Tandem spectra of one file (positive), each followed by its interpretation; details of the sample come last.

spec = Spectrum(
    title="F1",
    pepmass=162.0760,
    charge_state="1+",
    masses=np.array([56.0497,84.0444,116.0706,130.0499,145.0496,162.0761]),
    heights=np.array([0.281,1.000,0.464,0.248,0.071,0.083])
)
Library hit: Glutamic acid gamma methyl ester; C6H11NO4; [M+H]+; COC(=O)CCC(N)C(=O)O. tR 7.5 min. Energy setting: 57.
Fragment ions: 162.0761: C6H12NO4+ (precursor) | 145.0496: C6H9O4+ (loss of NH3) | 130.0499: C5H8NO3+ (loss of CH4O) | 116.0706: C5H10NO2+ (loss of CH2O2) | 84.0444: C4H6NO+ (loss of C2H6O3) | 56.0497: C3H6N+

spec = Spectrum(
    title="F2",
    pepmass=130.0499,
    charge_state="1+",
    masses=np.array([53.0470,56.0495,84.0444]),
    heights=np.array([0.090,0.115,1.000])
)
Ion formula C5H8NO3+; adduct and structure open. May be an in-source fragment. tR 7.6 min. Energy setting: 57.
Fragment ions: 84.0444: C4H6NO+ (loss of CH2O2) | 56.0495: C3H6N+ (loss of C2H2O3)

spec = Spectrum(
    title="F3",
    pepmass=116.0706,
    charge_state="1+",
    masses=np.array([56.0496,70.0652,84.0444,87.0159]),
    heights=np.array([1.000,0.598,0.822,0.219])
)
Ion formula C5H10NO2+; adduct and structure open. May be an in-source fragment. tR 7.6 min. Energy setting: 57.
Fragment ions: 84.0444: C4H6NO+ (loss of CH4O) | 70.0652: C4H8N+ (loss of CH2O2) | 56.0496: C3H6N+ (loss of C2H4O2)

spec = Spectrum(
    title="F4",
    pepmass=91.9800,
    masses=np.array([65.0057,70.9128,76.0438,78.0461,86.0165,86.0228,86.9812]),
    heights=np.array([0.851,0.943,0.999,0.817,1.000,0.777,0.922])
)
Unknown. tR 7.6 min. Energy setting: 57.

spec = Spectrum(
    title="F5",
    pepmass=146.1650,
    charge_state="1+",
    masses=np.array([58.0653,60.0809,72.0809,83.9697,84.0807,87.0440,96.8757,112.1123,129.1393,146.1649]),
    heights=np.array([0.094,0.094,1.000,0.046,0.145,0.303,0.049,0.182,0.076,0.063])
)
Level 2: spermidine | C7H19N3 | [M+H]+ | NCCCCNCCCN Stereochemistry is not determined. tR 7.6 min. Energy setting: 57.
Fragment ions: 146.1649: C7H20N3+ (precursor) | 129.1393: C7H17N2+ (loss of NH3) | 72.0809: C4H10N+ (piece *CCCCN) | 58.0653: C3H8N+ (loss of C4H12N2)

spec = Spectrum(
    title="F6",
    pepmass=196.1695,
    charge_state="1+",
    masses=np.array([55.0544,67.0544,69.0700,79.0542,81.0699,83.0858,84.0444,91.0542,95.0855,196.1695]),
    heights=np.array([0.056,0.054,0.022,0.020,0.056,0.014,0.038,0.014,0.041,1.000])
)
C12H22NO+; most likely C12H21NO as [M+H]+. No structure assigned. tR 7.6 min. Energy setting: 57.
Structure candidates for C12H21NO [M+H]+, most likely first: 5-[(E)-oct-1-enyl]pyrrolidin-2-one, CCCCCCC=CC1CCC(=O)N1 (0.16) | not listed (0.84)
Fragment ions: 196.1695: C12H22NO+ (precursor) | 95.0855: C7H11+ | 91.0542: C7H7+ | 84.0444: C4H6NO+ | 83.0858: C6H11+ | 81.0699: C6H9+ | 79.0542: C6H7+ | 69.0700: C5H9+ | 67.0544: C5H7+ | 55.0544: C4H7+

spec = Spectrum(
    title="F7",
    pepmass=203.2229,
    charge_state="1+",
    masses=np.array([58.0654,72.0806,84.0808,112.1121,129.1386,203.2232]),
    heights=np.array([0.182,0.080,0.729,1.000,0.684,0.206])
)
Level 2: Spermine | C10H26N4 | [M+H]+ | NCCCNCCCCNCCCN No standard was run, so an isomer is possible. tR 7.6 min. Energy setting: 57.
Fragment ions: 203.2232: C10H27N4+ (precursor) | 129.1386: C7H17N2+ (piece *CCCCNCCCN) | 84.0808: C5H10N+ | 72.0806: C4H10N+ | 58.0654: C3H8N+

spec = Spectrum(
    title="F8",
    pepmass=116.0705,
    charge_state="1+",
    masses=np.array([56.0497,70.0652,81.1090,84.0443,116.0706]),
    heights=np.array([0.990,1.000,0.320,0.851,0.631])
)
Ion formula C5H10NO2+; adduct and structure open. May be an in-source fragment. tR 7.6 min. Energy setting: 57.
Fragment ions: 116.0706: C5H10NO2+ (precursor) | 84.0443: C4H6NO+ (loss of CH4O) | 70.0652: C4H8N+ (loss of CH2O2) | 56.0497: C3H6N+ (loss of C2H4O2)

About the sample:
Species: Homo sapiens; Rickettsia parkeri
Instrument: Thermo Q Exactive HF hybrid Orbitrap
Study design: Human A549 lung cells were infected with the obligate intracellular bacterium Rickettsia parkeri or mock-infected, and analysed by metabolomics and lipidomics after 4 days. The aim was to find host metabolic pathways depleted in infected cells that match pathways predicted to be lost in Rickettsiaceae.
Time: 4 days
Treatment: Rickettsia parkeri infection
Material: A549 cells
Strain: A549
Sample metadata: genotype: Rickettsia parkeri & human
Study: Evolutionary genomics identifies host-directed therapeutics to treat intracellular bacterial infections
